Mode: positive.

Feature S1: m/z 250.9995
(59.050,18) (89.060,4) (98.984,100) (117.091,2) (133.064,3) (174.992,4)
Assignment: Unknown. Retention time: 19.2 min.

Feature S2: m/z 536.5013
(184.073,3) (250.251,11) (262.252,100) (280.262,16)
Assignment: Ion C34H66NO3+, likely [M+H]+ of C34H65NO3; structure open. Class: Sphingolipids. Retention time: 19.1 min.
Fragment ions: 262.252 C18H32N+

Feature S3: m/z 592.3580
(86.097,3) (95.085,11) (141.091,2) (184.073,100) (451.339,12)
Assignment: Ion formula C29H55NO9P+; adduct and structure open. Class: Glycerophospholipids. Retention time: 19.1 min.
Fragment ions: 184.073 C5H15NO4P+; 95.085 C7H11+

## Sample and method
Source: Polaribacter porphyrae
Acquired on: Q Exactive Plus
Preparation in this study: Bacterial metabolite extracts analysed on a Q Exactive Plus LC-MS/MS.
Material: bacterial metabolite extract
Setting: Wadden Sea isolate
Data set: microbeMASST submission MPI Bremen
MassIVE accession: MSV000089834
